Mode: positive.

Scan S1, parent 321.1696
133.1013 14 C10H13+
145.1015 12 C11H13+
159.1171 13 C12H15+
173.0965 15 C12H13O+
187.1114 16 C13H15O+
201.0914 24 C13H13O2+
201.1275 16 C14H17O+
215.1068 26 C14H15O2+
215.1431 18 C15H19O+
217.1220 13 C14H17O2+
229.0866 13
229.1228 21 C15H17O2+
243.1020 18 C15H15O3+
243.1385 26 C16H19O2+
247.1332 14 C15H19O3+
257.1540 26 C17H21O2+
261.1125 24 C15H17O4+
261.1488 28 C16H21O3+
271.0974 13
271.1335 14 C17H19O3+
275.1277 15 C16H19O4+
275.1646 32 C17H23O3+
285.1489 24 C18H21O3+
289.1066 20
289.1436 22 C17H21O4+
303.1222 18
303.1593 51 C18H23O4+
321.1687 100 C18H25O5+ precursor
Ion formula probably C18H25O5+. Estimated probability 0.80. RT 978 s.

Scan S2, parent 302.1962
83.0856 3
95.0856 3
97.0649 3
107.0856 3
109.1014 3
111.0806 3
113.0597 6 C6H9O2+
123.0442 11 C7H7O2+
135.1168 3
139.0755 13 C8H11O2+
147.1167 8 C11H15+
157.0860 4
161.1325 3
165.0913 3
171.1171 8 C13H15+
173.1330 2
175.1118 3
189.1123 3
189.1276 19 C13H17O+
207.1382 61 C13H19O2+
217.1225 27 C14H17O2+
235.1331 51 C14H19O3+
253.1089 5
253.1436 100 C14H21O4+
267.1599 5 C15H23O4+
271.1542 30 C14H23O5+
285.1335 3
285.1698 26 C15H25O5+
C15H28NO5+; most likely C15H24O5 as [M+NH4]+. No structure assigned. Estimated probability 0.98. RT 978 s.

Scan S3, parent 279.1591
57.0702 5 C4H9+
119.0856 3
131.0857 4
145.1013 4
149.0235 100 C8H5O3+
159.0806 4
159.1169 3
163.1116 3
167.0342 4
173.0961 4 C12H13O+
173.1325 4 C13H17+
177.0914 4 C11H13O2+
187.0755 4
187.1119 4 C13H15O+
191.1069 5 C12H15O2+
201.0913 4 C13H13O2+
201.1277 5 C14H17O+
205.0863 7 C12H13O3+
205.1224 6 C13H17O2+
219.1019 7 C13H15O3+
219.1382 7 C14H19O2+
233.1175 4
233.1538 8 C15H21O2+
247.0962 4
247.1331 17 C15H19O3+
261.1133 3
261.1487 10 C16H21O3+
279.1582 28 C16H23O4+ precursor
Composition C16H23O4+; not identified further. Class: Benzene and substituted derivatives. Estimated probability 1.00. RT 979 s.

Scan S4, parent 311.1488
115.0390 27 C5H7O3+
133.1013 32 C10H13+
159.1172 28 C12H15+
161.0963 33 C11H13O+
163.0754 25 C10H11O2+
173.0961 41 C12H13O+
177.0911 36 C11H13O2+
179.1067 100 C11H15O2+
191.1068 56 C12H15O2+
201.0914 35 C13H13O2+
205.0860 41 C12H13O3+
205.1227 59 C13H17O2+
215.1071 25 C14H15O2+
219.1020 53 C13H15O3+
219.1381 26 C14H19O2+
233.1175 74 C14H17O3+
233.1537 25 C15H21O2+
247.0973 35 C14H15O4+
247.1338 29 C15H19O3+
251.1281 51 C14H19O4+
261.1125 37 C15H17O4+
261.1488 34
265.1437 32 C15H21O4+
279.1233 64 C15H19O5+
279.1592 29
293.1383 42 C16H21O5+
293.1751 36
311.1480 60 C16H23O6+ precursor
C16H23O6+; most likely C16H22O6 as [M+H]+. No structure assigned. Estimated probability 0.83. RT 980 s.

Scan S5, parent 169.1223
67.0544 5 C5H7+
69.0700 6 C5H9+
71.0492 2
81.0700 18 C6H9+
91.0543 2
93.0700 13 C7H9+
95.0856 100 C7H11+
107.0856 17 C8H11+
109.0649 13 C7H9O+
109.1013 24 C8H13+
111.1168 2
123.0805 5 C8H11O+
123.1169 42 C9H15+
127.0755 2
133.1013 9 C10H13+
137.0598 4
151.1118 21 C10H15O+
151.1483 6
169.1225 17 C10H17O2+ precursor
Composition C10H17O2+; not identified further. Estimated probability 1.00. RT 980 s.

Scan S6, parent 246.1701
107.0857 6 C8H11+
109.1013 12 C8H13+
119.0857 3
123.1171 6 C9H15+
133.1013 18 C10H13+
137.0964 6 C9H13O+
151.1119 46 C10H15O+
154.0948 6
155.0709 4
155.1069 6 C9H15O2+
161.0963 7 C11H13O+
164.0788 4
169.0861 24 C9H13O3+
169.1224 21 C10H17O2+
179.1068 100 C11H15O2+
182.0898 4
183.1383 23 C11H19O2+
186.0918 4
186.1003 3
193.1227 13 C12H17O2+
197.1175 23 C11H17O3+
200.1152 3
211.1331 91 C12H19O3+
215.0912 9
215.1281 23 C11H19O4+
229.1074 18
229.1437 31 C12H21O4+
233.1027 4
Composition C12H24NO4+; not identified further. Estimated probability 1.00. RT 981 s.

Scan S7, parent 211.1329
81.0699 5 C6H9+
91.0543 3 C7H7+
93.0700 4 C7H9+
95.0493 4 C6H7O+
95.0856 4 C7H11+
105.0336 3
105.0700 4 C8H9+
107.0856 7 C8H11+
109.0649 6 C7H9O+
109.1013 12 C8H13+
119.0858 6 C9H11+
123.0805 5 C8H11O+
123.1169 8 C9H15+
133.1013 19 C10H13+
137.0600 3 C8H9O2+
137.0963 24 C9H13O+
147.1170 4 C11H15+
151.0755 8 C9H11O2+
151.1119 79 C10H15O+
161.0963 6 C11H13O+
165.1276 7 C11H17O+
169.1226 3
175.1122 3 C12H15O+
179.0708 4
179.1068 100 C11H15O2+
193.1225 12 C12H17O2+
197.1174 3
211.1331 15 C12H19O3+ precursor
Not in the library, but it fragments like Methyl jasmonate (CCC=CCC1C(=O)CCC1CC(=O)OC) offset by -14.0157 = -CH2. So [M+H]+ of C12H18O3. Reads as one CH2 fewer (demethylated form or lower homolog). The scaffold is a hypothesis. Co-elutes with S6, which gives this ion as a fragment: possibly formed in the source. RT 982 s.

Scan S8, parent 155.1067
57.0338 2
67.0544 28 C5H7+
71.0492 3
81.0700 6 C6H9+
95.0856 9 C7H11+
97.0649 2
109.1013 100 C8H13+
127.1118 7 C8H15O+
137.0963 9 C9H13O+
155.1068 13 C9H15O2+ precursor
C9H15O2+; most likely C9H14O2 as [M+H]+. No structure assigned. Estimated probability 0.80. RT 982 s.
Candidates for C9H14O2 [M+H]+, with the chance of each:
  5-pent-1-enyloxolan-2-one, CCCC=CC1CCC(=O)O1, p=17%
  none of these, p=83%

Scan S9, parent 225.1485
81.0699 17 C6H9+
95.0492 14 C6H7O+
95.0856 31 C7H11+
105.0700 20 C8H9+
107.0856 18 C8H11+
109.0649 36 C7H9O+
109.1012 28 C8H13+
119.0857 26 C9H11+
121.1013 23 C9H13+
123.0805 24 C8H11O+
123.1169 15 C9H15+
133.1012 18 C10H13+
137.0962 36 C9H13O+
147.0805 48 C10H11O+
147.1169 38 C11H15+
149.0963 19 C10H13O+
151.0755 71 C9H11O2+
151.1118 19 C10H15O+
161.1326 31 C12H17+
165.0911 100 C10H13O2+
165.1275 49 C11H17O+
179.1067 20 C11H15O2+
179.1431 33 C12H19O+
189.1273 15 C13H17O+
193.0861 38
193.1225 59 C12H17O2+
207.1381 64 C13H19O2+
225.1488 67 C13H21O3+ precursor
Composition C13H21O3+; not identified further. Estimated probability 1.00. RT 983 s.

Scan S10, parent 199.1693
55.0545 15 C4H7+
69.0700 99 C5H9+
81.0700 21 C6H9+
83.0856 30 C6H11+
93.0700 20 C7H9+
95.0856 20 C7H11+
97.0648 13 C6H9O+
97.1013 29 C7H13+
99.0441 12 C5H7O2+
107.0856 31 C8H11+
111.0805 13 C7H11O+
111.1169 100 C8H15+
121.1013 74 C9H13+
123.0804 13
125.0962 65 C8H13O+
135.1169 15 C10H15+
139.0755 27
139.1119 91 C9H15O+
149.0963 18
153.1273 12 C10H17O+
163.1119 12
163.1482 22 C12H19+
167.0705 14
167.1068 100
171.1172 14
181.1225 50
181.1587 14 C12H21O+
182.1259 23
C12H23O2+; most likely C12H22O2 as [M+H]+. No structure assigned. Estimated probability 0.94. RT 984 s.

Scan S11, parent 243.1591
95.0492 19 C6H7O+
95.0856 17 C7H11+
107.0856 21 C8H11+
113.0598 16 C6H9O2+
119.0856 19 C9H11+
123.0806 25 C8H11O+
123.1171 17 C9H15+
133.1012 29 C10H13+
137.0961 16 C9H13O+
147.1169 55 C11H15+
151.0756 23
151.1119 56 C10H15O+
161.1325 31 C12H17+
165.0911 17 C10H13O2+
165.1275 59 C11H17O+
179.1068 100 C11H15O2+
179.1431 41 C12H19O+
183.1017 16 C10H15O3+
183.1168 15
183.1379 22 C11H19O2+
189.1275 34 C13H17O+
193.1225 77 C12H17O2+
207.1381 84 C13H19O2+
211.0967 17
211.1329 54 C12H19O3+
215.1067 16
225.1485 59 C13H21O3+
243.1593 27 C13H23O4+ precursor
C13H23O4+; most likely C13H22O4 as [M+H]+. No structure assigned. Estimated probability 0.85. RT 985 s.

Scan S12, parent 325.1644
159.1170 29 C12H15+
161.0960 25 C11H13O+
173.0963 35 C12H13O+
177.0912 37 C11H13O2+
187.1118 51 C13H15O+
191.1068 33 C12H15O2+
201.0912 27
201.1274 25 C14H17O+
205.0862 35 C12H13O3+
205.1224 68 C13H17O2+
215.1070 53 C14H15O2+
219.1017 33 C13H15O3+
219.1380 55 C14H19O2+
229.1224 44 C15H17O2+
233.1174 96 C14H17O3+
247.0964 31 C14H15O4+
247.1332 100 C15H19O3+
251.1279 33 C14H19O4+
261.1130 27 C15H17O4+
261.1488 30 C16H21O3+
265.1097 38
265.1440 91 C15H21O4+
275.1280 49 C16H19O4+
279.1591 29 C16H23O4+
293.1382 77 C16H21O5+
307.1533 60 C17H23O5+
307.1887 29
325.1642 89 C17H25O6+ precursor
C17H25O6+; most likely C17H24O6 as [M+H]+. No structure assigned. Estimated probability 0.83. RT 986 s.

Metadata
Listed for the study as a whole: Synechococcus, environmental samples
Instrument: Q Exactive HF
Preparation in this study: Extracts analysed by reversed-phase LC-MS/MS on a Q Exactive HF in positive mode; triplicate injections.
Material: marine dissolved organic matter
Method: positive mode LC-MS/MS, Q Exactive HF
Title: DOM Interlab-LCMS 2021 - Lab24
Accession: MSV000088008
